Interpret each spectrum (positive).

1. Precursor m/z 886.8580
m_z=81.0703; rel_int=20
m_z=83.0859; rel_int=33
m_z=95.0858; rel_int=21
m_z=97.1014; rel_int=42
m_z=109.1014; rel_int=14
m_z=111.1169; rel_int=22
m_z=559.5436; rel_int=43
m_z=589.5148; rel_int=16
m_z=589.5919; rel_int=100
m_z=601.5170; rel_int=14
Best formula C58H108O4 as [M+NH4]+; not identified further. Observed at 17.7 min. Energy setting: 25.
Peak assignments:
  81.0703 C6H9+
  83.0859 C6H11+
  95.0858 C7H11+
  97.1014 C7H13+
  109.1014 C8H13+
  111.1169 C8H15+
  559.5436 C38H71O2+
  589.5919 C40H77O2+

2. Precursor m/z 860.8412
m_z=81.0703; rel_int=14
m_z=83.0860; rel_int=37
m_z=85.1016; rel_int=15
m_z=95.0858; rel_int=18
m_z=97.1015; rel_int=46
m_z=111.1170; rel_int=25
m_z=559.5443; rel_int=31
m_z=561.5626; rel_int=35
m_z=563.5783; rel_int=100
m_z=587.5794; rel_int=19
Ion formula probably C56H110NO4+. (p = 0.51). Observed at 17.7 min. Energy setting: 25.
Peak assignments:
  81.0703 C6H9+
  83.0860 C6H11+
  85.1016 C6H13+
  95.0858 C7H11+
  97.1015 C7H13+
  111.1170 C8H15+
  559.5443 C38H71O2+
  561.5626 C38H73O2+
  563.5783 C38H75O2+
  587.5794 C40H75O2+

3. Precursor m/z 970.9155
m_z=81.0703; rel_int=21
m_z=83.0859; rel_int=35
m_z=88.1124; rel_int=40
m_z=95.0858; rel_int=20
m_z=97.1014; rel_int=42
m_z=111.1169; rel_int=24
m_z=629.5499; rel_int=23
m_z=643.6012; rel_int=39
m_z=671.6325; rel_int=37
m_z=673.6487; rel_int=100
Ion formula probably C63H120NO5+. This ion alone may not settle the call. (p = 0.63). Observed at 17.7 min. Energy setting: 25.
Peak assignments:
  81.0703 C6H9+
  83.0859 C6H11+
  88.1124 C5H14N+
  95.0858 C7H11+
  97.1014 C7H13+
  111.1169 C8H15+
  629.5499 C41H73O4+
  643.6012 C43H79O3+
  671.6325 C45H83O3+
  673.6487 C45H85O3+

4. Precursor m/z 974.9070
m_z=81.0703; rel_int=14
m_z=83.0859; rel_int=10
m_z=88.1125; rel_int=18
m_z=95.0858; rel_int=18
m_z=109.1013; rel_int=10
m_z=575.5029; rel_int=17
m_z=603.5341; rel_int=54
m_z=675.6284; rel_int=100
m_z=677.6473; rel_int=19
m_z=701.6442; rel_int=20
The ion is C62H120NO6+. Class: Glycerolipids. (p = 1.00). Observed at 17.7 min. Energy setting: 25.
Peak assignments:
  81.0703 C6H9+
  83.0859 C6H11+
  95.0858 C7H11+
  109.1013 C8H13+
  575.5029 C37H67O4+
  603.5341 C39H71O4+
  675.6284 C44H83O4+
  677.6473 C44H85O4+
  701.6442 C46H85O4+

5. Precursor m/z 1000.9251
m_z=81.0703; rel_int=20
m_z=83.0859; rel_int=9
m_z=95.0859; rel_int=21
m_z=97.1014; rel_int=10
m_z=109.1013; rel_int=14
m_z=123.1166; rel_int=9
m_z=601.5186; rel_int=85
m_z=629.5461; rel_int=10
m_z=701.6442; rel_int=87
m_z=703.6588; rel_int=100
[M+NH4]+ of TG 61:3, C64H118O6 (rule-based lipid annotation). Sum composition; the individual chains are not resolved. Observed at 17.7 min. Energy setting: 25.
Peak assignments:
  81.0703 C6H9+
  83.0859 C6H11+
  95.0859 C7H11+
  97.1014 C7H13+
  109.1013 C8H13+
  123.1166 C9H15+
  601.5186 C39H69O4+
  701.6442 C46H85O4+
  703.6588 C46H87O4+

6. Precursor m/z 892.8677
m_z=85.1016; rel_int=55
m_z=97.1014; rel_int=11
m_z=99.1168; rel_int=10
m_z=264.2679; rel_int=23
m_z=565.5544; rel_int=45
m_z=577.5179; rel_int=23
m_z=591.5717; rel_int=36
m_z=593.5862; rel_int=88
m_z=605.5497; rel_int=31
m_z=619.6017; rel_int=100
The ion is C57H114NO5+. Class: Glycerolipids. (p = 0.98). Observed at 17.7 min. Energy setting: 25.
Peak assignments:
  85.1016 C6H13+
  97.1014 C7H13+
  99.1168 C7H15+
  264.2679 C18H34N+
  565.5544 C37H73O3+
  591.5717 C39H75O3+
  593.5862 C39H77O3+
  619.6017 C41H79O3+

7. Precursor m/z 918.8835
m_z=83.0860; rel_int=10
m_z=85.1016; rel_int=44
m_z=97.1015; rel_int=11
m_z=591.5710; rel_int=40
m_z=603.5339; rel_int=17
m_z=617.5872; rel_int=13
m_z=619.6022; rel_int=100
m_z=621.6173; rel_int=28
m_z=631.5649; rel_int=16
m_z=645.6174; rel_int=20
The ion is C59H116NO5+. (p = 0.92). Observed at 17.7 min. Energy setting: 25.
Peak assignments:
  83.0860 C6H11+
  85.1016 C6H13+
  97.1015 C7H13+
  591.5710 C39H75O3+
  617.5872 C41H77O3+
  619.6022 C41H79O3+
  621.6173 C41H81O3+
  645.6174 C43H81O3+

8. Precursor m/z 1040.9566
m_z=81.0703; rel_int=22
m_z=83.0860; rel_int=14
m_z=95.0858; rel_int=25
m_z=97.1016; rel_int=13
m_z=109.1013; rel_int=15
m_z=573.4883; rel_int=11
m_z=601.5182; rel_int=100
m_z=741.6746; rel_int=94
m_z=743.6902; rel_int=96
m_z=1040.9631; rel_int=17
Ion formula probably C67H126NO6+. Observed at 17.8 min. Energy setting: 25.
Peak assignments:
  81.0703 C6H9+
  83.0860 C6H11+
  95.0858 C7H11+
  97.1016 C7H13+
  109.1013 C8H13+
  573.4883 C37H65O4+
  601.5182 C39H69O4+
  741.6746 C49H89O4+
  743.6902 C49H91O4+
  1040.9631 C67H126NO6+ (precursor)

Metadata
Source: Mus musculus
MS platform: Thermo Q Exactive Plus Orbitrap
Method: positive mode, reversed phase C18
Treatment: 24 h fasting, no NAC
Genotype: wild type
Material: liver
Sample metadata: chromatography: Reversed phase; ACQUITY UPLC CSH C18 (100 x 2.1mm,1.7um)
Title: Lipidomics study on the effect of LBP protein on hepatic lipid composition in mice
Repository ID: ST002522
